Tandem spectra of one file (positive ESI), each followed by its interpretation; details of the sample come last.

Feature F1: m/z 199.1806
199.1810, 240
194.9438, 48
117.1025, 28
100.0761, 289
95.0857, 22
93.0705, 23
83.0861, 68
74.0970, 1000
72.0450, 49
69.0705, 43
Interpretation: Likely formula C11H22N2O ([M+H]+, ion C11H23N2O+). Likely class: Organic carbonic acids and derivatives. RT = 27 s.
Assigned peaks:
  69.0705 C5H9+
  72.0450 C3H6NO+
  74.0970 C4H12N+
  83.0861 C6H11+
  100.0761 C5H10NO+ (loss of C6H13N)
  199.1810 precursor
Structure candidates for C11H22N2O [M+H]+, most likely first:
  3-cyclohexyl-1,1-diethylurea, CCN(CC)C(=O)NC1CCCCC1 20%
  not listed 80%

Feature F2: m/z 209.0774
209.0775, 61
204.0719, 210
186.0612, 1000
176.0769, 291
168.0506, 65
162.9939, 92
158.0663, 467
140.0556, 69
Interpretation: No confident match or formula. RT = 31 s

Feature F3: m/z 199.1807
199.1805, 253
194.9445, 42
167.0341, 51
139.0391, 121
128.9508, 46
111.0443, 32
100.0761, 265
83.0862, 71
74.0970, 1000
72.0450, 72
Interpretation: Likely formula C11H22N2O ([M+H]+, ion C11H23N2O+). RT = 82 s.
Assigned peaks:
  72.0450 C3H6NO+
  74.0970 C4H12N+
  83.0862 C6H11+
  100.0761 C5H10NO+ (loss of C6H13N)
  199.1805 precursor
Structure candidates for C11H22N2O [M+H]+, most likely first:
  3-cyclohexyl-1,1-diethylurea, CCN(CC)C(=O)NC1CCCCC1 20%
  not listed 80%

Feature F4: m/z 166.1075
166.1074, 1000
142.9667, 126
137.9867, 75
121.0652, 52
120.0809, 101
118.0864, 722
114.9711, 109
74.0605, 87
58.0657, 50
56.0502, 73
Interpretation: Ion formula C6H16NO4+; adduct and structure open. RT = 146 s.
Assigned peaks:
  56.0502 C3H6N+
  58.0657 C3H8N+
  74.0605 C3H8NO+ (loss of C3H8O3)
  118.0864 C5H12NO2+ (loss of CH4O2)
  166.1074 precursor
Structure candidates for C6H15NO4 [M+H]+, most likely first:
  2-hydroxy-N,N-bis(2-hydroxyethyl)ethanamine oxide, [O-][N+](CCO)(CCO)CCO 45%
  not listed 55%

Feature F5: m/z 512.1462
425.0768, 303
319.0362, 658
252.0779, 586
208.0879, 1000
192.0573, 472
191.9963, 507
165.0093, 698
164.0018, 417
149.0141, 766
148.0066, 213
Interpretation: Unassigned. RT = 215 s

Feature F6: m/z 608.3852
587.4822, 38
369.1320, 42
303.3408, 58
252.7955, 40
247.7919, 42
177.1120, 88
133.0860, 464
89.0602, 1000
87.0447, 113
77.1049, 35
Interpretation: [M+NH4]+ of C26H54O14: HO-PEG13-OH, OCCOCCOCCOCCOCCOCCOCCOCCOCCOCCOCCOCCOCCO. RT = 234 s.
Assigned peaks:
  87.0447 C4H7O2+
  89.0602 C4H9O2+ (*CCOCCO)
  133.0860 C6H13O3+ (*CCOCCOCCO)
  177.1120 C8H17O4+ (*CCOCCOCCOCCO)
Structure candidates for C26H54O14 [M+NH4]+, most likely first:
  HO-PEG13-OH, OCCOCCOCCOCCOCCOCCOCCOCCOCCOCCOCCOCCOCCO 96%
  not listed 4%

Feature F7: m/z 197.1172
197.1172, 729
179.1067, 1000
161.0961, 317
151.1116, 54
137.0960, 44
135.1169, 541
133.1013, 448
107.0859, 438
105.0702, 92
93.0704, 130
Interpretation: Level 2: Loliolide | C11H16O3 | [M+H]+ | C1C(O)CC2(C)OC(=O)C=C2C1(C)C. RT = 247 s.
Assigned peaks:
  93.0704 C7H9+
  105.0702 C8H9+ (loss of C3H8O3)
  107.0859 C8H11+ (loss of C3H6O3)
  133.1013 C10H13+ (loss of CH2O2 + H2O)
  135.1169 C10H15+ (loss of CH2O3)
  137.0960 C9H13O+ (loss of C2H4O2)
  151.1116 C10H15O+ (loss of CH2O2)
  161.0961 C11H13O+ (loss of 2 H2O)
  179.1067 C11H15O2+ (loss of H2O)
  197.1172 precursor

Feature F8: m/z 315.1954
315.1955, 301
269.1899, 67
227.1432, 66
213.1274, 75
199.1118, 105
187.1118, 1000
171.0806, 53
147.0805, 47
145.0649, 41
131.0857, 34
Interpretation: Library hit: 1,4a-dimethyl-9-oxo-7-propan-2-yl-3,4,10,10a-tetrahydro-2H-phenanthrene-1-carboxylic acid; C20H26O3; [M+H]+; CC(C)c1ccc2c(c1)C(=O)CC1C(C)(C(=O)O)CCCC21C. RT = 588 s.
Assigned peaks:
  131.0857 C10H11+
  145.0649 C10H9O+
  147.0805 C10H11O+
  171.0806 C12H11O+
  187.1118 C13H15O+
  199.1118 C14H15O+
  213.1274 C15H17O+
  227.1432 C16H19O+ (loss of C4H8O2)
  269.1899 C19H25O+ (loss of CH2O2)
  315.1955 precursor

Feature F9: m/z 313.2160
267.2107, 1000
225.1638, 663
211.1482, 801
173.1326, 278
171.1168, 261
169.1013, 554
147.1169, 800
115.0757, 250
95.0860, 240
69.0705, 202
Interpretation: Ion formula C21H29O2+; adduct and structure open. RT = 629 s.
Assigned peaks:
  69.0705 C5H9+
  95.0860 C7H11+
  115.0757 C6H11O2+
  147.1169 C11H15+
  169.1013 C13H13+
  171.1168 C13H15+
  173.1326 C13H17+
  211.1482 C16H19+
  225.1638 C17H21+ (loss of C4H8O2)
  267.2107 C20H27+ (loss of CH2O2)

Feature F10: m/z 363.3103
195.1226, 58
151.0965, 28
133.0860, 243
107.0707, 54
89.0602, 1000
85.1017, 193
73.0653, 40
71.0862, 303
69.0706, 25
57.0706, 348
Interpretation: Neutral formula C20H42O5 ([M+H]+); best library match 3,6,9,12-Tetraoxatetracosan-1-ol, SMILES C(CCCC)CCCCCCCOCCOCCOCCOCCO. Chain isomers are possible. RT = 632 s.
Assigned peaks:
  57.0706 C4H9+
  69.0706 C5H9+
  71.0862 C5H11+
  73.0653 C4H9O+
  85.1017 C6H13+
  107.0707 C4H11O3+
  151.0965 C6H15O4+
  195.1226 C8H19O5+

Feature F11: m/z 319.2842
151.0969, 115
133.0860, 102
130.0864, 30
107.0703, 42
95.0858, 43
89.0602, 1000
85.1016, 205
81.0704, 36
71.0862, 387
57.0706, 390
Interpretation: [M+H]+ of Triethylene Glycol Monododecyl Ether (C18H38O4); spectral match. CCCCCCCCCCCCOCCOCCOCCO The spectrum does not place double bonds or branches. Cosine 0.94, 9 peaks. RT = 633 s.
Assigned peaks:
  57.0706 C4H9+
  71.0862 C5H11+
  85.1016 C6H13+
  107.0703 C4H11O3+
  151.0969 C6H15O4+

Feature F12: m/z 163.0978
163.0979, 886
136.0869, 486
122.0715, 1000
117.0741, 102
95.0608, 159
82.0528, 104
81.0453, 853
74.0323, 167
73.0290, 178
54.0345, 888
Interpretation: Ion formula C8H11N4+; adduct and structure open. RT = 701 s.
Assigned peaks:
  54.0345 C3H4N+
  81.0453 C4H5N2+ (loss of C4H6N2)
  95.0608 C5H7N2+ (loss of C3H4N2)
  122.0715 C6H8N3+ (loss of C2H3N)
  136.0869 C7H10N3+ (loss of HCN)
  163.0979 precursor

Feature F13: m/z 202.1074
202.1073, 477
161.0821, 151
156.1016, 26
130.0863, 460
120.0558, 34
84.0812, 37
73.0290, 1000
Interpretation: Ion formula C9H16NO4+; adduct and structure open. Likely class: Carboxylic acids and derivatives. RT = 706 s.
Assigned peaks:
  73.0290 C3H5O2+
  130.0863 C6H12NO2+ (loss of C3H4O2)
  161.0821 C7H13O4+ (loss of C2H3N)
  202.1073 precursor

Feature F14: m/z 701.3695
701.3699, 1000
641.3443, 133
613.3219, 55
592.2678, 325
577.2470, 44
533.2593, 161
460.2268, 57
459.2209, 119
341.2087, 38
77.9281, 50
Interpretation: No confident match or formula. RT = 710 s

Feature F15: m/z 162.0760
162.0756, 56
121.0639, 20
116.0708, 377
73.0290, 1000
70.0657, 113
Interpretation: Ion formula C6H12NO4+; adduct and structure open. RT = 711 s.
Assigned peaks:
  70.0657 C4H8N+ (loss of C2H4O4)
  73.0290 C3H5O2+ (loss of C3H7NO2)
  116.0708 C5H10NO2+ (loss of CH2O2)
  162.0756 precursor

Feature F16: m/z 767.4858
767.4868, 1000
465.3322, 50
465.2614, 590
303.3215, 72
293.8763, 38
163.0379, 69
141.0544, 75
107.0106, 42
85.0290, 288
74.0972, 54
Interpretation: Unassigned. RT = 728 s

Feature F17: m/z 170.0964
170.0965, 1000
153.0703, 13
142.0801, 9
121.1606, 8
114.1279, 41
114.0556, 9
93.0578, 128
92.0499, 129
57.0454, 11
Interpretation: Ion formula C12H12N+; adduct and structure open. RT = 730 s.
Assigned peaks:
  92.0499 C6H6N+ (loss of C6H6)
  93.0578 C6H7N+•
  153.0703 C12H9+ (loss of NH3)
  170.0965 precursor

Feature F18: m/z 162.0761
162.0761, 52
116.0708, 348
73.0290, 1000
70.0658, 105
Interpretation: Ion formula C6H12NO4+; adduct and structure open. RT = 750 s.
Assigned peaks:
  70.0658 C4H8N+ (loss of C2H4O4)
  73.0290 C3H5O2+ (loss of C3H7NO2)
  116.0708 C5H10NO2+ (loss of CH2O2)
  162.0761 precursor

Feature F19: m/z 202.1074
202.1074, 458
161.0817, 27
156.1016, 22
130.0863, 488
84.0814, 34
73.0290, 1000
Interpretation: Ion formula C9H16NO4+; adduct and structure open. Likely class: Carboxylic acids and derivatives. RT = 758 s.
Assigned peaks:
  73.0290 C3H5O2+
  130.0863 C6H12NO2+ (loss of C3H4O2)
  202.1074 precursor

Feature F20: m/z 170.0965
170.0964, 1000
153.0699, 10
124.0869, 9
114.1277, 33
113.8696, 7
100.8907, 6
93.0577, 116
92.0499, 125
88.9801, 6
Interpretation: Ion formula C12H12N+; adduct and structure open. RT = 763 s.
Assigned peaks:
  92.0499 C6H6N+ (loss of C6H6)
  93.0577 C6H7N+•
  153.0699 C12H9+ (loss of NH3)
  170.0964 precursor

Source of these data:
Source given for the study: environmental samples
MS platform: Q Exactive HF
Preparation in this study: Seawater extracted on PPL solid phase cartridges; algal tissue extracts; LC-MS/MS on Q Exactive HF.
Study design: Non-targeted LC-MS/MS of dissolved organic matter from kelp forest seawater (solid phase extracts) and of algal extracts from two sites. Water was sampled at benthos and mid-water positions along a series of numbered positions.
Sample metadata: setting: kelp forest site 1; material: algal tissue extract
Project: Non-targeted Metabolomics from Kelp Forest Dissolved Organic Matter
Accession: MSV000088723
